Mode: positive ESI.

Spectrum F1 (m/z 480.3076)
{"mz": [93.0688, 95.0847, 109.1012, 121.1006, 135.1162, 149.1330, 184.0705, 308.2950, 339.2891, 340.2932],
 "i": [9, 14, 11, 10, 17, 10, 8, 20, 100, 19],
 "assignment": ["C7H9+", "C7H11+", "C8H13+", "C9H13+", "C10H15+", "C11H17+", "", "C20H38NO+", "C21H39O3+", ""]}
Best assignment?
Composition C23H47NO7P+; not identified further. Class: Glycerophospholipids. It comes off at 6.7 min.

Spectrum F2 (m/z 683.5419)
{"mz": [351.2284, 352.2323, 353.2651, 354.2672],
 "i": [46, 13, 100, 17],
 "assignment": ["", "", "C19H38NaO4+", ""]}
What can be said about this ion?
Composition C38H76NaO8+; not identified further. It comes off at 8.1 min.

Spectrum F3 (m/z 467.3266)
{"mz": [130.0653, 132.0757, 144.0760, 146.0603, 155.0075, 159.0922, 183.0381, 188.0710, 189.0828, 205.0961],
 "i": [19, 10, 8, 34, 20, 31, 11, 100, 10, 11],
 "assignment": ["C9H8N+", "", "", "C9H8NO+", "", "C10H11N2+", "", "C11H10NO2+", "", "C11H13N2O2+"]}
Which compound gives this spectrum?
Ion C29H43N2O3+, likely [M+H]+ of C29H42N2O3; structure open. Class: Carboxylic acids and derivatives. It comes off at 8.1 min.

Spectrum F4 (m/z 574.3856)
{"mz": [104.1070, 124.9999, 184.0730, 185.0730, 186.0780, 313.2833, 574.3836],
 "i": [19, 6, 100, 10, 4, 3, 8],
 "assignment": ["C5H14NO+", "C2H6O4P+", "C5H15NO4P+", "", "", "", "C30H57NO7P+ (precursor)"]}
What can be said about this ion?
LPC 22:3, C30H56NO7P, [M+H]+; lysophosphatidylcholine by its class-specific fragments. It comes off at 7.2 min.

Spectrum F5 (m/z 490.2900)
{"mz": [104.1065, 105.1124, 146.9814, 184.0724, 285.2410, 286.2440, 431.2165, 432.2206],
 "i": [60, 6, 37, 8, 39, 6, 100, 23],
 "assignment": ["C5H14NO+", "", "C2H5NaO4P+", "", "C17H33O3+", "", "C19H37NaO7P+ (loss of C3H9N)", ""]}
Identity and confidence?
Level 3: C22H46NO7P | [M+Na]+ | LPC 14:0 or isomer. Class: lysophosphatidylcholine. It comes off at 6.1 min.

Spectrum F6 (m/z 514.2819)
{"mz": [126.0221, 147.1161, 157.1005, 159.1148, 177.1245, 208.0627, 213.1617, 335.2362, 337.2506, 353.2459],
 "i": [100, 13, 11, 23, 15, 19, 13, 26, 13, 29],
 "assignment": ["C2H8NO3S+", "C11H15+", "C12H13+", "", "", "C7H14NO4S+", "", "", "C24H33O+", "C24H33O2+"]}
What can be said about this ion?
Level 3: related to the [M+H-2H2O]+ ion of taurohyocholic acid, CC(CCC(=O)NCCS(=O)(=O)O)C1CCC2C3C(O)C(O)C4CC(O)CCC4(C)C3CCC12C, with +H2O2 (+34.0055 Da). (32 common, 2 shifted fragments) Ion formula C26H44NO7S+. The formula is firmer than the structure. It comes off at 4.4 min.

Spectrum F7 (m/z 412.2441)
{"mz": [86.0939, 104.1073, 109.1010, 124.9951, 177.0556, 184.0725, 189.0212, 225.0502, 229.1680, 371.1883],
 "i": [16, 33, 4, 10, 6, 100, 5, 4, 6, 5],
 "assignment": ["", "C5H14NO+", "C8H13+", "", "", "C5H15NO4P+", "", "", "", ""]}
What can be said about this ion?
[M+H]+ of LPC 10:0, C18H38NO7P (rule-based lipid annotation). The spectrum gives chain length, not branching or attachment site. It comes off at 4.9 min.

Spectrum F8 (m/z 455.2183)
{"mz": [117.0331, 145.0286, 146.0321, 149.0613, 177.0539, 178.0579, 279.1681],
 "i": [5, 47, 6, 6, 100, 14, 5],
 "assignment": ["C8H5O+", "C9H5O2+", "", "", "C10H9O3+", "", "C15H23N2O3+"]}
Best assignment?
Ion C25H31N2O6+, likely [M+H]+ of C25H30N2O6; structure open. Class: Cinnamic acids and derivatives. It comes off at 4.5 min.
Chance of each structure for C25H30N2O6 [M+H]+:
0.21 COc1cc(C=CC(=O)NCCCCCNC(=O)C=Cc2ccc(O)c(OC)c2)ccc1O (in silico)
0.79 not listed

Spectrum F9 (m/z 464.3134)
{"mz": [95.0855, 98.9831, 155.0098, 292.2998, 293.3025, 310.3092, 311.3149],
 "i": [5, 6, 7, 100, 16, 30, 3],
 "assignment": ["C7H11+", "H4O4P+", "C3H8O5P+", "C20H38N+", "", "C20H40NO+", ""]}
Identity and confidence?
Ion C23H47NO6P+, likely [M+H]+ of C23H46NO6P; structure open. Class: Glycerophospholipids. It comes off at 6.9 min.
Chance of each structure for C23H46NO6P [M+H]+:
0.14 CCCCCC=CCC=CCCCCCCCCNCCOP(=O)(O)OCC(O)CO (in silico)
0.86 not listed

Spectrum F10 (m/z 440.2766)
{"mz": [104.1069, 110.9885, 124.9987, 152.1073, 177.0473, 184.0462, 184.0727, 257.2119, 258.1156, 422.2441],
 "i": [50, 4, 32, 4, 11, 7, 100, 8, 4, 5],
 "assignment": ["C5H14NO+", "", "C2H6O4P+", "", "", "", "C5H15NO4P+", "C15H29O3+", "", ""]}
What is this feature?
[M+H]+ of LPC 12:0, C20H42NO7P (rule-based lipid annotation). It comes off at 5.5 min.

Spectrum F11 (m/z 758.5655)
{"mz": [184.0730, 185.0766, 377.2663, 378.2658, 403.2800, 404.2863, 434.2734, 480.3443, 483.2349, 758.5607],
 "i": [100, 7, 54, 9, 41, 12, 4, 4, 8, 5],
 "assignment": ["C5H15NO4P+", "", "C23H37O4+", "", "", "", "", "", "", "C42H81NO8P+ (precursor)"]}
Identity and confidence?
Lipid: PC 34:2 (C42H80NO8P, [M+H]+). It comes off at 8.0 min.

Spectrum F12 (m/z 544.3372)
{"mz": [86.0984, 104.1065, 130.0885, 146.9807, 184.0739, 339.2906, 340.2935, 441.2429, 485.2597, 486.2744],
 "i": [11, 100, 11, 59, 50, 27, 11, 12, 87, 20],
 "assignment": ["", "C5H14NO+", "", "C2H5NaO4P+", "C5H15NO4P+", "", "", "", "", ""]}
What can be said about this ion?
Ion C26H52NNaO7P+, likely [M+Na]+ of C26H52NO7P; structure open. Class: Glycerophospholipids. It comes off at 6.9 min.

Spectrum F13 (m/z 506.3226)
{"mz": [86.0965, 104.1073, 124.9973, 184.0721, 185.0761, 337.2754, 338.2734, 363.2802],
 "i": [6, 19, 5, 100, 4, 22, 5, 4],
 "assignment": ["C5H12N+", "C5H14NO+", "", "C5H15NO4P+", "", "C24H35N+•", "", ""]}
Best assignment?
lysophosphatidylcholine; LPC 17:2; C25H48NO7P; [M+H]+. It comes off at 6.5 min.

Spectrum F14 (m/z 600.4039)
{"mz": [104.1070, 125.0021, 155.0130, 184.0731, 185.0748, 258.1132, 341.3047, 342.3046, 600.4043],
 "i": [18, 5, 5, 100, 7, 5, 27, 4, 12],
 "assignment": ["C5H14NO+", "", "", "C5H15NO4P+", "", "C15H16NO3+", "C21H41O3+", "", "C32H59NO7P+ (precursor)"]}
What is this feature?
Level 3: LPC 24:4 | C32H58NO7P | [M+H]+. It comes off at 7.5 min.

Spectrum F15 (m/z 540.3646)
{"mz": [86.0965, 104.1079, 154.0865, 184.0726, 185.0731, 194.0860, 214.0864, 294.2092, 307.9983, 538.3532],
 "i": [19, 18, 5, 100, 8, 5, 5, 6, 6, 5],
 "assignment": ["C5H12N+", "", "C8H12NO2+", "C5H15NO4P+", "", "", "C13H12NO2+", "", "", ""]}
Which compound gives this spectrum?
Composition C26H55NO8P+; not identified further. Class: Glycerophospholipids. It comes off at 5.9 min.

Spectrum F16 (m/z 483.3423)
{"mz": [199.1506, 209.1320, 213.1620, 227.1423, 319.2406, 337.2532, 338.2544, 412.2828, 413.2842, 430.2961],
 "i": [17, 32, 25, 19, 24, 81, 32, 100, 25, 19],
 "assignment": ["", "C16H17+", "", "C16H19O+", "C24H31+", "C24H33O+", "", "C26H38NO3+ (loss of H9NO3)", "", "C26H40NO4+ (loss of 2 H2O + NH3)"]}
What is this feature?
Tentative: glycocholic acid (C26H43NO6, [M+NH4]+), CC(CCC(=O)NCC(=O)O)C1CCC2C3C(O)CC4CC(O)CCC4(C)C3CC(O)C12C, or a close isomer. (Steroids and steroid derivatives). It comes off at 5.0 min.

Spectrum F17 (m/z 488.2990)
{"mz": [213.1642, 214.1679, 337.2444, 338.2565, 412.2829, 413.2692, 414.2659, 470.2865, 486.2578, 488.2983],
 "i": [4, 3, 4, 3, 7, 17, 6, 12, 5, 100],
 "assignment": ["C16H21+", "", "", "C22H35NaO+•", "", "C26H37O4+ (loss of H6NNaO2)", "", "C26H41NNaO5+ (loss of H2O)", "", "C26H43NNaO6+ (precursor)"]}
What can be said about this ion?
glycocholic acid, CC(CCC(=O)NCC(=O)O)C1CCC2C3C(O)CC4CC(O)CCC4(C)C3CC(O)C12C or a close isomer (C26H43NO6, [M+Na]+). Class: Steroids and steroid derivatives. It comes off at 4.9 min.
Chance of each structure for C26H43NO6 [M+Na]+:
0.20 glycocholic acid, CC(CCC(=O)NCC(=O)O)C1CCC2C3C(O)CC4CC(O)CCC4(C)C3CC(O)C12C
0.08 glycohyocholic acid, CC(CCC(=O)NCC(=O)O)C1CCC2C3C(O)C(O)C4CC(O)CCC4(C)C3CCC12C
0.08 CC(CCC(=O)NCC(=O)O)C1CCC2C3(O)CCC4CC(O)CCC4(C)C3CC(O)C12C
0.03 CC(CCC(=O)NCC(=O)O)C1CCC2C3CC(O)C4CC(O)CCC4(C)C3CC(O)C12C
0.61 not listed

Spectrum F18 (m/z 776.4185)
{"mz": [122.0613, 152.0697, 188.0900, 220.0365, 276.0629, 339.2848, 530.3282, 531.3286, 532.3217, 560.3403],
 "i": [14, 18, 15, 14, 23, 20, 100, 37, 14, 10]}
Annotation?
Unassigned. It comes off at 6.6 min.

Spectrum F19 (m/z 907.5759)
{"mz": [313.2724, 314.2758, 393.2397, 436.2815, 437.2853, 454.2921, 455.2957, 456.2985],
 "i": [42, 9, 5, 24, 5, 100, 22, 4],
 "assignment": ["C19H37O3+", "", "", "", "", "", "", ""]}
What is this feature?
Composition C42H89N2O14P2+; not identified further. Class: Glycerophospholipids. It comes off at 6.6 min.

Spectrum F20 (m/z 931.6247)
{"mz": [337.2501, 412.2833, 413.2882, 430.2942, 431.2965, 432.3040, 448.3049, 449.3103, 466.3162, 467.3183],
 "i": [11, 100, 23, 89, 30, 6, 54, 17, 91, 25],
 "assignment": ["C24H33O+", "C26H38NO3+", "", "C26H40NO4+", "", "", "C26H42NO5+", "", "C26H44NO6+", ""]}
Which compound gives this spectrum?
Composition C52H87N2O12+; not identified further. Class: Steroids and steroid derivatives. It comes off at 4.9 min.

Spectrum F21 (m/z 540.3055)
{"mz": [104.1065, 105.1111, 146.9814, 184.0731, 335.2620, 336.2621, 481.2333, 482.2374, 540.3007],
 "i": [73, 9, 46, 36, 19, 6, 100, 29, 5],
 "assignment": ["C5H14NO+", "", "C2H5NaO4P+", "", "", "", "C23H39NaO7P+ (loss of C3H9N)", "", "C26H48NNaO7P+ (precursor)"]}
Annotation?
Composition C26H48NNaO7P+; not identified further. Class: Glycerophospholipids. It comes off at 6.1 min.

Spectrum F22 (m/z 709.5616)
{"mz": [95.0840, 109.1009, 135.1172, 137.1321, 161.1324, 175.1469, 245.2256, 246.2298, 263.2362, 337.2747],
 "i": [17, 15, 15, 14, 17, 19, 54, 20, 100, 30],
 "assignment": ["", "C8H13+", "C10H15+", "C10H17+", "C12H17+", "C13H19+", "C18H29+", "", "C18H31O+", "C21H37O3+"]}
What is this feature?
Composition C42H77O8+; not identified further. It comes off at 7.8 min.

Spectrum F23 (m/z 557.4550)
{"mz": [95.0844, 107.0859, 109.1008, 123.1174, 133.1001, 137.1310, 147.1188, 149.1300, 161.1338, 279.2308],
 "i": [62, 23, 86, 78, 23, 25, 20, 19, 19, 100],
 "assignment": ["C7H11+", "C8H11+", "C8H13+", "C9H15+", "C10H13+", "", "", "", "", "C18H31O2+"]}
Identity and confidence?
Composition C36H61O4+; not identified further. Class: Fatty Acyls. It comes off at 7.9 min.

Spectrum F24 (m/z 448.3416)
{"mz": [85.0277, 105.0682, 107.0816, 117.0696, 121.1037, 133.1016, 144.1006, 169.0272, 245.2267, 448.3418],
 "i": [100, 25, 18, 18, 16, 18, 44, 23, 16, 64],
 "assignment": ["C4H5O2+", "", "", "C9H9+", "", "C10H13+", "C7H14NO2+", "", "C18H29+", "C27H46NO4+ (precursor)"]}
What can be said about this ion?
Composition C27H46NO4+; not identified further. It comes off at 7.2 min.

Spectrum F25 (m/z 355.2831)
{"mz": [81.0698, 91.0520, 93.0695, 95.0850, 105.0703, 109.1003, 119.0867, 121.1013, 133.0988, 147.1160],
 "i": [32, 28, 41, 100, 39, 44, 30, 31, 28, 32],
 "assignment": ["C6H9+", "", "C7H9+", "C7H11+", "C8H9+", "C8H13+", "", "C9H13+", "", "C11H15+"]}
Identity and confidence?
Ion C21H39O4+, likely [M+H]+ of C21H38O4; structure open. Class: Fatty Acyls. It comes off at 7.7 min.

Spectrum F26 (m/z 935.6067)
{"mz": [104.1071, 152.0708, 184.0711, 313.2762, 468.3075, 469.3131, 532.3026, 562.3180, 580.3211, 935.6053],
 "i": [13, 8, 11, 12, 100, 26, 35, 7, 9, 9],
 "assignment": ["C5H14NO+", "C8H10NO2+", "", "", "", "", "", "", "", "C44H93N2O14P2+ (precursor)"]}
Which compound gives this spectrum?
Composition C44H93N2O14P2+; not identified further. Class: Glycerophospholipids. It comes off at 6.1 min.

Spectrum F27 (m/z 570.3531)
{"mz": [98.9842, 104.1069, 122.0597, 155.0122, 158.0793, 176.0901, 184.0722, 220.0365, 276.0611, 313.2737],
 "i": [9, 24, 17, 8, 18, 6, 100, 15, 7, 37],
 "assignment": ["H4O4P+", "C5H14NO+", "C7H8NO+", "", "", "", "C5H15NO4P+", "C7H11NO5P+", "C10H15NO6P+", "C19H37O3+"]}
Identity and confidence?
LPC 22:5, C30H52NO7P, [M+H]+; lysophosphatidylcholine by its class-specific fragments. It comes off at 6.6 min.

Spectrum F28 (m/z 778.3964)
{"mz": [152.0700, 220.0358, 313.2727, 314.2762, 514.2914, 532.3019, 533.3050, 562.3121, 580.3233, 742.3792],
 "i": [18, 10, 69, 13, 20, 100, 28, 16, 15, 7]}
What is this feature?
Unknown. It comes off at 6.2 min.

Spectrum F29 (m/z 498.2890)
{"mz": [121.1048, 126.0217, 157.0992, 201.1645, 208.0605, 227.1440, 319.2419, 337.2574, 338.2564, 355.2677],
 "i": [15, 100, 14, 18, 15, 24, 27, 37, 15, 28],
 "assignment": ["", "C2H8NO3S+", "", "", "C10H10NO4+", "", "C24H31+", "C17H37O6+", "", ""]}
Annotation?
Composition C26H44NO6S+; not identified further. Class: Steroids and steroid derivatives. It comes off at 4.7 min.

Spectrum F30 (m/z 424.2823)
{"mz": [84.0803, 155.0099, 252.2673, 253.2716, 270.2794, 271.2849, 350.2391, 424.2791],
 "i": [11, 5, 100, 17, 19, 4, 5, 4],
 "assignment": ["C5H10N+", "C3H8O5P+", "C17H34N+", "", "C17H36NO+", "", "", "C20H43NO6P+ (precursor)"]}
What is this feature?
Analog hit: LPE O-16:1 | [M+H]+ | delta -14.0157 | -CH2. 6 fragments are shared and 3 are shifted. Likely C20H42NO6P, observed as [M+H]+. Reads as one CH2 fewer (demethylated form or lower homolog). Treat the relationship as a lead only. It comes off at 6.5 min.

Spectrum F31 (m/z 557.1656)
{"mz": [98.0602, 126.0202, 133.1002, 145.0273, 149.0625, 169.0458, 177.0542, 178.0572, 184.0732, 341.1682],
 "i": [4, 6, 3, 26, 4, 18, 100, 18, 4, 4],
 "assignment": ["", "", "", "C9H5O2+", "", "", "C10H9O3+", "", "", ""]}
Identity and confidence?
Composition C28H29O12+; not identified further. Class: Cinnamic acids and derivatives. It comes off at 5.3 min.

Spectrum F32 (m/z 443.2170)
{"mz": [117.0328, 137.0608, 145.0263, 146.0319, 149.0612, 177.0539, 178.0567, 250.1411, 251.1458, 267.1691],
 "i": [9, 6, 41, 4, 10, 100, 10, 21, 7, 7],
 "assignment": ["C8H5O+", "", "", "", "", "C10H9O3+", "", "", "", "C14H23N2O3+"]}
What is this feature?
Composition C24H31N2O6+; not identified further. Class: Cinnamic acids and derivatives. It comes off at 4.2 min.

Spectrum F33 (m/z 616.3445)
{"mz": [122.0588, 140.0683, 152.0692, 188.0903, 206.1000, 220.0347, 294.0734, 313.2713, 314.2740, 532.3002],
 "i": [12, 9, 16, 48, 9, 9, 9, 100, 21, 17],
 "assignment": ["C7H8NO+", "", "", "C8H14NO4+", "", "", "C10H17NO7P+", "C19H37O3+", "", "C26H47NO8P+ (loss of CH8O4)"]}
Which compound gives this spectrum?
Ion C27H55NO12P+, likely [M+H]+ of C27H54NO12P; structure open. Class: Glycerophospholipids. It comes off at 6.4 min.
Chance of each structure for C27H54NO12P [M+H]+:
0.41 CCCCCCCCCCCCCCCC(=O)OCC(O)COP(=O)(O)OCCNCC1(O)OCC(O)C(O)C1O
0.13 CCCCCCCCCCCCCCCC(=O)OC(CO)COP(=O)(O)OCCNCC1(O)OCC(O)C(O)C1O
0.46 not listed

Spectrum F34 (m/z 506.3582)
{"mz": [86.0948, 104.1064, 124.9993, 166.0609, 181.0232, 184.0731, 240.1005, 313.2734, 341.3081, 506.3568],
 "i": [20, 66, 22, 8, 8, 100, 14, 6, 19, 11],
 "assignment": ["", "C5H14NO+", "C2H6O4P+", "", "", "C5H15NO4P+", "", "C19H37O3+", "C24H39N+•", "C26H53NO6P+ (precursor)"]}
Annotation?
Lipid LPC O-18:2 (C26H52NO6P, [M+H]+); chains and positions are not fixed. It comes off at 7.1 min.

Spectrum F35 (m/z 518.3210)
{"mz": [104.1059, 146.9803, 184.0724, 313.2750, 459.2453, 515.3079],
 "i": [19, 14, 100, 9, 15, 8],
 "assignment": ["C5H14NO+", "", "", "", "C21H41NaO7P+ (loss of C3H9N)", ""]}
Identity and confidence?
Composition C24H50NNaO7P+; not identified further. Class: Glycerophospholipids. It comes off at 7.1 min.

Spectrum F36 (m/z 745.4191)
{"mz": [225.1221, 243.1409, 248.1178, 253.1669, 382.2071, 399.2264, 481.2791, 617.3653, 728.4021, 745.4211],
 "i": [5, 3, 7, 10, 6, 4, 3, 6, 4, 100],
 "assignment": ["", "", "", "C9H22FN4O3+", "", "", "", "", "", "C37H55F2N8O6+ (precursor)"]}
Annotation?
C37H55F2N8O6+ fits the precursor and fragments; [M+H]+ of C37H54F2N8O6. Structure not assigned. It comes off at 3.1 min.

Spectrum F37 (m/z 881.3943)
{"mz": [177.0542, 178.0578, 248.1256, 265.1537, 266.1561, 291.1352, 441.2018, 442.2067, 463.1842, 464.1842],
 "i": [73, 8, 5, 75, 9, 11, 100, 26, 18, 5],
 "assignment": ["C10H9O3+", "", "", "C14H21N2O3+", "", "C18H17N3O+•", "C24H29N2O6+", "", "C26H27N2O6+", ""]}
What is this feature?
Composition C48H57N4O12+; not identified further. It comes off at 4.4 min.

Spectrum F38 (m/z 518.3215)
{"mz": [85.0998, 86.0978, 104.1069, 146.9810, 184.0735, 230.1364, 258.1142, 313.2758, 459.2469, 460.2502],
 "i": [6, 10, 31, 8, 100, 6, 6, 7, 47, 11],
 "assignment": ["", "", "C5H14NO+", "C2H5NaO4P+", "", "C9H21NNaO4+", "", "", "C21H41NaO7P+ (loss of C3H9N)", ""]}
Annotation?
Composition C24H50NNaO7P+; not identified further. Class: Glycerophospholipids. It comes off at 7.5 min.

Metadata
Organism or sample type: Mus musculus
Mass spectrometer: maXis
Study design: Antibiotic-treated mice were gavaged with individual bile acids (glycocholic, taurocholic, tyrosocholic, or a phenylalanocholic/leucocholic/tyrosocholic mix) or vehicle. Tissues and blood from many body sites were profiled by LC-MS to map bile acid distribution.
Material: stomach
Background: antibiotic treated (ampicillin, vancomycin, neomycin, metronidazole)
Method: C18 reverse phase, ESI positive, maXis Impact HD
Extract: methanol-water (7:3)
Treatment: gavage of Glycocholic acid
Health: healthy
Project: Antibiotic Mice All Tissue
Accession: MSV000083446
